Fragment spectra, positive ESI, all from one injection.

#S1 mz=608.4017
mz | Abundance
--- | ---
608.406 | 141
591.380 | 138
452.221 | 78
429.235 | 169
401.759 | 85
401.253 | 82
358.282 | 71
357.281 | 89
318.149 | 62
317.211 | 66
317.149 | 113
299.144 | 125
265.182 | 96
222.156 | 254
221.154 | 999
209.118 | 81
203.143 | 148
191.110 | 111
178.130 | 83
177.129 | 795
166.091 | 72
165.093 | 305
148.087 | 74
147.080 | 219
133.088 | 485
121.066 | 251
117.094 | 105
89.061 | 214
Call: C30H58NO11+; most likely C30H54O11 as [M+NH4]+. No structure assigned. Class: Benzene and substituted derivatives. Estimated probability 0.96. tR 5.6 min.
Possible structures for C30H54O11 [M+NH4]+ (probability): CC(C)(C)c1ccc(OCCOCCOCCOCCOCCOCCOCCOCCOCCOCCO)cc1 (in silico) 0.20; CCCCc1ccc(OCCOCCOCCOCCOCCOCCOCCOCCOCCOCCO)cc1 0.06; something else 0.74

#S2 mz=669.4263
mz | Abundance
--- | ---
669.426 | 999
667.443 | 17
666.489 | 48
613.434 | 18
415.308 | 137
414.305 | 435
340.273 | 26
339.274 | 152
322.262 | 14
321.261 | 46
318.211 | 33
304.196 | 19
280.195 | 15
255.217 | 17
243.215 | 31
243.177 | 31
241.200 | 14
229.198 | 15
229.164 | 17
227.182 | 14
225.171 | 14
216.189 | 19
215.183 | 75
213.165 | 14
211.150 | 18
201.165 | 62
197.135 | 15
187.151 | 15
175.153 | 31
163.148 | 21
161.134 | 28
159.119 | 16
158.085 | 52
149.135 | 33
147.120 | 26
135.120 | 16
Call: Level 4: C33H55F3N8OS | [M+H]+. tR 10.0 min.

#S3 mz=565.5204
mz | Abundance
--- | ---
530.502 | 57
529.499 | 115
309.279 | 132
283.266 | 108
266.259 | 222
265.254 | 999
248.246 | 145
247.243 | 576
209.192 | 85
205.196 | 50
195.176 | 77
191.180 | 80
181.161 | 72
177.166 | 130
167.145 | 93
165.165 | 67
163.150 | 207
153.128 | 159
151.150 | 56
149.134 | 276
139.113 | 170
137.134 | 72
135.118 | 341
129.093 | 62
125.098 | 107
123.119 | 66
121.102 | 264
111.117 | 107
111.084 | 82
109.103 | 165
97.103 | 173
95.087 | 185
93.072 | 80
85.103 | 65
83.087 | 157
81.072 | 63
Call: Main product ions: 265.254 C18H33O+, 247.243 C18H31+, 135.118 C10H15+. The ion is C36H69O4+. Class: Fatty Acyls. Estimated probability 1.00. tR 8.3 min.

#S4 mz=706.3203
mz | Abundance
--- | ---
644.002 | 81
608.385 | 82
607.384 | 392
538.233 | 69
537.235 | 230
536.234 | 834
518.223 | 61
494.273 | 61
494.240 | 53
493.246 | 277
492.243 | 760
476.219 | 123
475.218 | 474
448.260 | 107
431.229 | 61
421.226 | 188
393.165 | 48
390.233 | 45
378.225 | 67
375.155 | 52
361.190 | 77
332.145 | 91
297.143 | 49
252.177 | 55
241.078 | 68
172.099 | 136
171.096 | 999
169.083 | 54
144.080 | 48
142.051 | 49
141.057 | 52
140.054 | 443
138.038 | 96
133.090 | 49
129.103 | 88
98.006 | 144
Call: C36H48N7O4S2+; most likely C36H47N7O4S2 as [M+H]+. No structure assigned. Class: Carboxylic acids and derivatives. Estimated probability 0.97. tR 5.1 min.
Possible structures for C36H47N7O4S2 [M+H]+ (probability): CC(C)c1nc(CN(C)C(=O)NC(CCN)C(=O)NC(CCC(Cc2ccccc2)NC(=O)OCc2cncs2)Cc2ccccc2)cs1 0.50; something else 0.50

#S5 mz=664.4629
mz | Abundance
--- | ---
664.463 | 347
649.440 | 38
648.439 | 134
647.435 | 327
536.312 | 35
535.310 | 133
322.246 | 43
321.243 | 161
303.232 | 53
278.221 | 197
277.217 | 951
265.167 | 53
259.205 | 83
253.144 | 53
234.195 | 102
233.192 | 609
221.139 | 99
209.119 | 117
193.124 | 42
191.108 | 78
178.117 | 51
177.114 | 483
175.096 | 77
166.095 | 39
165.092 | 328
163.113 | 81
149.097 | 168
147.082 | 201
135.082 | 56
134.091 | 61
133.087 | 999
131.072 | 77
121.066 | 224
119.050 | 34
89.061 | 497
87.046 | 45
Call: Main product ions: 277.217 C18H29O2+, 233.192 C16H25O+, 133.087 C6H13O3+. C34H66NO11+; most likely C34H62O11 as [M+NH4]+. No structure assigned. Estimated probability 0.94. tR 6.8 min.
Possible structures for C34H62O11 [M+NH4]+ (probability): Oxtoxynol-10, CC(C)(C)CC(C)(C)c1ccc(OCCOCCOCCOCCOCCOCCOCCOCCOCCOCCO)cc1 0.47; CCCCCCCCc1ccc(OCCOCCOCCOCCOCCOCCOCCOCCOCCOCCO)cc1 0.09; CCCCCC(C)(C)c1ccc(OCCOCCOCCOCCOCCOCCOCCOCCOCCOCCO)cc1 0.03; something else 0.41

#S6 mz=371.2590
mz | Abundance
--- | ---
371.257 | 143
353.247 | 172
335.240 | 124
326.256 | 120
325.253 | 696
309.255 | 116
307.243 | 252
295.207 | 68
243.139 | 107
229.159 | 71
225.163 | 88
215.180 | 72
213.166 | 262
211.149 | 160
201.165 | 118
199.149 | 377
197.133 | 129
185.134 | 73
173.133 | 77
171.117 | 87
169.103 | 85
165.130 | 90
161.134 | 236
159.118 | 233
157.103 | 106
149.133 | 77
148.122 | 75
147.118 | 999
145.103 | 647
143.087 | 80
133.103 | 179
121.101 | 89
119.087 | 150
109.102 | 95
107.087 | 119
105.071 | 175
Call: Fragments: 307.243 C23H31+, 213.166 C16H21+, 199.149 C15H19+, 161.134 C12H17+, 147.118 C11H15+, 145.103 C11H13+. The ion is C24H35O3+. Class: Steroids and steroid derivatives. Estimated probability 1.00. tR 5.7 min.
Possible structures for C24H34O3 [M+H]+ (probability): CC(CCC(=O)O)C1CCC2C3C=CC4C=CCCC4(C)C3CC(=O)C12C (in silico) 0.10; 3-Oxo-5beta-chola-8(14),11-dien-24-oic Acid, CC(CCC(=O)O)C1CCC2=C3CCC4CC(=O)CCC4(C)C3C=CC21C 0.04; something else 0.86

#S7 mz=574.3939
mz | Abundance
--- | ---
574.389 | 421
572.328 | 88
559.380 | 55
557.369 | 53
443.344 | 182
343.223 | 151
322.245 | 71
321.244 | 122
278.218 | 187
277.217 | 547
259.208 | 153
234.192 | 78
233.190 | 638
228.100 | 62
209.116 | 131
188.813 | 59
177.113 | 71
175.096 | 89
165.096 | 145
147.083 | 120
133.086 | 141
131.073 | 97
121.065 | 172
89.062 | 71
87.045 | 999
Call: C30H56NO9+; most likely C30H52O9 as [M+NH4]+. No structure assigned. Estimated probability 0.96. tR 7.2 min.
Possible structures for C30H52O9 [M+NH4]+ (probability): CC(=O)OCCOCCOCCOCCOCCOCCOCCOc1ccc(C(C)(C)CC(C)(C)C)cc1 (in silico) 0.18; CCCCCCCCc1ccc(OCCOCCOCCOCCOCCOCCOCCOC(C)=O)cc1 0.17; CCCCCCCCc1ccc(OCCOCCOCCOCCOCCOCCOCCOCC=O)cc1 0.04; something else 0.61

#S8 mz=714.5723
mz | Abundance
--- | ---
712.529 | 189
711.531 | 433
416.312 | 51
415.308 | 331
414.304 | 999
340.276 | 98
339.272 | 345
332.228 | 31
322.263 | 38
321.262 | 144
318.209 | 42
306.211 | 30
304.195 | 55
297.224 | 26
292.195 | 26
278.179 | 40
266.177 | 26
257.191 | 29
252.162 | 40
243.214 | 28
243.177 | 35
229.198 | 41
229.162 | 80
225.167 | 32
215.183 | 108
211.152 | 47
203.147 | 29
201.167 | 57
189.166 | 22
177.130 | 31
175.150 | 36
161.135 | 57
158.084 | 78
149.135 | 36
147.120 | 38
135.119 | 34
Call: Fragment formulas: 414.304 C26H40NO3+, 339.272 C24H35O+, 321.262 C24H33+, 318.209 C19H28NO3+, 229.198 C17H25+, 161.135 C12H17+. C44H76NO6+; most likely C44H75NO6 as [M+H]+. No structure assigned. Class: Steroids and steroid derivatives. Estimated probability 0.93. tR 10.2 min.
Possible structures for C44H75NO6 [M+H]+ (probability): CCCCCCCCC=CCCCCCCCC(=O)OC1CCC2(C)C(CCC3C2CC(O)C2(C)C(C(C)CCC(=O)NCC(=O)O)CCC32)C1 (in silico) 0.14; something else 0.86

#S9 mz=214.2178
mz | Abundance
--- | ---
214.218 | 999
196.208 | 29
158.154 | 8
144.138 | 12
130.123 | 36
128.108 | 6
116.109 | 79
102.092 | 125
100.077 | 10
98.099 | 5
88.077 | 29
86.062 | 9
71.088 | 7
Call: Assigned ions: 196.208 C13H26N+, 130.123 C7H16NO+, 116.109 C6H14NO+, 102.092 C5H12NO+, 100.077 C5H10NO+, 88.077 C4H10NO+. C13H28NO+; most likely C13H27NO as [M+H]+. No structure assigned. Class: Fatty Acyls. Estimated probability 0.98. tR 6.4 min.
Possible structures for C13H27NO [M+H]+ (probability): N-methyldodecanamide, CCCCCCCCCCCC(=O)NC 0.13; Tridecanamide, CCCCCCCCCCCCC(N)=O 0.06; something else 0.81

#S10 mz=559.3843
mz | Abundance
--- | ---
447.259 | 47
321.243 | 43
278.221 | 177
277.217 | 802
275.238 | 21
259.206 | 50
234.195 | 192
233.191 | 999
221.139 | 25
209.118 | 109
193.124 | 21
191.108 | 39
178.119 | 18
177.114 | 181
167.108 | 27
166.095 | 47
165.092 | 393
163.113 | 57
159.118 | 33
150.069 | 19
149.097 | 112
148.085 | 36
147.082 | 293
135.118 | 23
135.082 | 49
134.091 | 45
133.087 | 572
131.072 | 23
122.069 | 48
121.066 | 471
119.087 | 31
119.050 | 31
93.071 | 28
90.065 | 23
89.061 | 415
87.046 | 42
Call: Assigned ions: 277.217 C18H29O2+, 233.191 C16H25O+. C30H55O9+; most likely C30H54O9 as [M+H]+. No structure assigned. Estimated probability 0.93. tR 6.6 min.
Possible structures for C30H54O9 [M+H]+ (probability): Anapoe-X-114, CC(C)(C)CC(C)(C)c1ccc(OCCOCCOCCOCCOCCOCCOCCOCCO)cc1 0.38; CCCCCCCCc1ccc(OCCOCCOCCOCCOCCOCCOCCOCCO)cc1 0.15; something else 0.47

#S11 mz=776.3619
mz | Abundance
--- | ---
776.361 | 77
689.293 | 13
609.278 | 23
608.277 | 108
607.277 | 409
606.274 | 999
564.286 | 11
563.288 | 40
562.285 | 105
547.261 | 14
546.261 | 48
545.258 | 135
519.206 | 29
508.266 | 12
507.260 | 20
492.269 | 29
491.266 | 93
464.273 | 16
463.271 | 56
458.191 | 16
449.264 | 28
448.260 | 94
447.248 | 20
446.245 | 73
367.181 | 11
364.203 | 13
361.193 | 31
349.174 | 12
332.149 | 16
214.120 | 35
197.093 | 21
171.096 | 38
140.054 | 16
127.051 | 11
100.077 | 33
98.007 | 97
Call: Best structure, with high confidence: Cobicistat, CC(C)c1nc(CN(C)C(=O)NC(CCN2CCOCC2)C(=O)NC(CCC(Cc2ccccc2)NC(=O)OCc2cncs2)Cc2ccccc2)cs1 (C40H53N7O5S2, [M+H]+). Class: Carboxylic acids and derivatives. Estimated probability 0.93. tR 5.2 min.
Possible structures for C40H53N7O5S2 [M+H]+ (probability): Cobicistat, CC(C)c1nc(CN(C)C(=O)NC(CCN2CCOCC2)C(=O)NC(CCC(Cc2ccccc2)NC(=O)OCc2cncs2)Cc2ccccc2)cs1 0.93; something else 0.07

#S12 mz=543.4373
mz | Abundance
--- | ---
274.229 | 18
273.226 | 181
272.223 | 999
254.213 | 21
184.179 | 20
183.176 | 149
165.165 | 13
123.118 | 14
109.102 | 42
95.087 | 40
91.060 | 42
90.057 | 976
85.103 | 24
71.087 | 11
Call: The ion is C30H59N2O6+. Class: Carboxylic acids and derivatives. Estimated probability 0.99. tR 6.3 min.

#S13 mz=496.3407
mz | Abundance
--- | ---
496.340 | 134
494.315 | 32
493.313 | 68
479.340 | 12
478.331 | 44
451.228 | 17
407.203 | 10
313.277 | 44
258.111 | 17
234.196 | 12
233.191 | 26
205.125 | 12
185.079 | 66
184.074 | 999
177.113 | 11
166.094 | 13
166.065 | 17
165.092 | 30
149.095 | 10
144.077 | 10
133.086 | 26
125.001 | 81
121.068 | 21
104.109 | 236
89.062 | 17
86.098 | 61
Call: LPC 16:0, C24H50NO7P, [M+H]+; lysophosphatidylcholine by its class-specific fragments. Branching and the place of the chain on the backbone are not determined. tR 6.5 min.

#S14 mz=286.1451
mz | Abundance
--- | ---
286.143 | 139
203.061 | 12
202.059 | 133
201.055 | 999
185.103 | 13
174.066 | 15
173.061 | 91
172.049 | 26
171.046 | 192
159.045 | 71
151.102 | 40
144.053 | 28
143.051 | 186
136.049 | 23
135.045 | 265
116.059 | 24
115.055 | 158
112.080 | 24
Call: The precursor loses C5H11N (piperidine) to 201.055. [M+H]+, C17H19NO3, O1COc2cc(C=CC=CC(=O)N3CCCCC3)ccc21, Piperine [level 2]. Class: Alkaloids and derivatives. tR 5.5 min.

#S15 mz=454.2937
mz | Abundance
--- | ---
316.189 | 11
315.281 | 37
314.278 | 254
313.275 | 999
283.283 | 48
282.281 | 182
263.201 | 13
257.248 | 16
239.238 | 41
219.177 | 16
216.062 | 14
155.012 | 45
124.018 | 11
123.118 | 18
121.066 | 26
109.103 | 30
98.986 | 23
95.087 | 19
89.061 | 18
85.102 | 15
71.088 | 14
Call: Peaks explained: 313.275 C19H37O3+, 282.281 C18H36NO+, 239.238 C16H31O+, 155.012 C3H8O5P+. lysophosphatidylethanolamine; LPE 16:0; C21H44NO7P; [M+H]+. Branching and the place of the chain on the backbone are not determined. tR 6.4 min.

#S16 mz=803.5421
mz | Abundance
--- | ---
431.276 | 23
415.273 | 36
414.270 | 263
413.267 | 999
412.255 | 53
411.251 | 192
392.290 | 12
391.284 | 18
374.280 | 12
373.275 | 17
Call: The ion is C48H76NaO8+. Class: Steroids and steroid derivatives. Estimated probability 1.00. tR 5.6 min.

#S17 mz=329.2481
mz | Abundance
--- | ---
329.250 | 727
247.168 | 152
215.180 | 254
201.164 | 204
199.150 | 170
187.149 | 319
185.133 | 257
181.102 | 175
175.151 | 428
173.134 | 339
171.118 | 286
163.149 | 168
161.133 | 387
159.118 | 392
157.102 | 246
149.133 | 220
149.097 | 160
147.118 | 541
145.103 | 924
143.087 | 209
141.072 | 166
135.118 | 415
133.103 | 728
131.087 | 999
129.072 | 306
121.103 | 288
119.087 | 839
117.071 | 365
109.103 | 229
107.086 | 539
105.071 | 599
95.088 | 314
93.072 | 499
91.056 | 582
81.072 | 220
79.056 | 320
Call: Fragment formulas: 145.103 C11H13+, 131.087 C10H11+, 119.087 C9H11+. The ion is C22H33O2+. Class: Fatty Acyls. Estimated probability 1.00. tR 7.7 min.

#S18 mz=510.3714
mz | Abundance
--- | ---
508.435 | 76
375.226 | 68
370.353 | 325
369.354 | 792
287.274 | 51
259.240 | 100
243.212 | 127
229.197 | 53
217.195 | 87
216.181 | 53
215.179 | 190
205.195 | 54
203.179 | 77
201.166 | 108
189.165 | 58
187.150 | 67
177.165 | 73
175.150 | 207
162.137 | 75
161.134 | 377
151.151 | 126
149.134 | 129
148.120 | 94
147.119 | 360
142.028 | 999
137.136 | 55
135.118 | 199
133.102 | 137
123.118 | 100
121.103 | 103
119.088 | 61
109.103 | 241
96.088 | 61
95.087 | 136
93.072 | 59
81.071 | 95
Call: Peaks explained: 369.354 C27H45+, 175.150 C13H19+, 161.134 C12H17+, 147.119 C11H15+, 142.028 C2H9NO4P+, 135.118 C10H15+. C29H52NO4P, [M+H]+: CC(C)CCCC(C)C1CCC2C3CC=C4CC(OP(=O)(O)OCCN)CCC4(C)C3CCC12C or an isomer (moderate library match). tR 8.0 min.

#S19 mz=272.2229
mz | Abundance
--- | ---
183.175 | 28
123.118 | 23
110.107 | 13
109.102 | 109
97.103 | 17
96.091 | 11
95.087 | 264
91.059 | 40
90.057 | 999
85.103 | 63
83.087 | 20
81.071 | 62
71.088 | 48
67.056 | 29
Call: [M+H]+ of C15H29NO3; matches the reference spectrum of CCCCCCCCCCCC(=O)NC(C)C(=O)O. Could also be N-Dodecanoyl-N-methylglycine. tR 6.2 min.

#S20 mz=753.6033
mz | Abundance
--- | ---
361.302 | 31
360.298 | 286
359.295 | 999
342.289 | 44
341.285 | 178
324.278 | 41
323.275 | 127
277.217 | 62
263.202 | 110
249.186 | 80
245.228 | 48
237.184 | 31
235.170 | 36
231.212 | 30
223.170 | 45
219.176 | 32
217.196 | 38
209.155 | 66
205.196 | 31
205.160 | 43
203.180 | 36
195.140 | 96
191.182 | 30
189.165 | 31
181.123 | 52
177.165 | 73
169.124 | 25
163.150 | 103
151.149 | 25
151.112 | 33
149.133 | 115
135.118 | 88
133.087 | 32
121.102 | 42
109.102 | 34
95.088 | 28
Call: Assigned ions: 359.295 C24H39O2+, 341.285 C24H37O+, 323.275 C24H35+. The ion is C48H81O6+. Class: Steroids and steroid derivatives. Estimated probability 1.00. tR 6.9 min.

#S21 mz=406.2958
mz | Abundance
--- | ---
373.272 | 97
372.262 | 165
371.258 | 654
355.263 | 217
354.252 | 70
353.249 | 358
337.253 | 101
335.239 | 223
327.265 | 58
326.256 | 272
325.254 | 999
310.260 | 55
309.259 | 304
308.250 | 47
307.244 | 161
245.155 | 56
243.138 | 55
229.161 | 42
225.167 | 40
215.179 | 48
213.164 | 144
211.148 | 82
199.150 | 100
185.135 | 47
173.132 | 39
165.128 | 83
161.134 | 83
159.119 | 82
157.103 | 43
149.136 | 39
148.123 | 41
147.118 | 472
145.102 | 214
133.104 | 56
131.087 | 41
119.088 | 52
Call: C24H40NO4+; most likely C24H36O4 as [M+NH4]+. No structure assigned. Class: Steroids and steroid derivatives. Estimated probability 0.95. tR 5.7 min.
Possible structures for C24H36O4 [M+NH4]+ (probability): 3,12-Diketocholanic acid, CC(CCC(=O)O)C1CCC2C3CCC4CC(=O)CCC4(C)C3CC(=O)C12C 0.45; 3,7-Diketocholanic acid, CC(CCC(=O)O)C1CCC2C3C(=O)CC4CC(=O)CCC4(C)C3CCC12C 0.07; something else 0.48

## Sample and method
Organism: Homo sapiens
MS platform: maXis
Preparation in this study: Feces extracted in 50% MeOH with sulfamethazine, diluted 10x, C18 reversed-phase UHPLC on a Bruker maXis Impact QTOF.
Method: C18 RP-UHPLC, Bruker maXis Impact
Clinical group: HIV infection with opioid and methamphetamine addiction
Extract: 50% methanol
Treatment: with buffer
Material: feces
Data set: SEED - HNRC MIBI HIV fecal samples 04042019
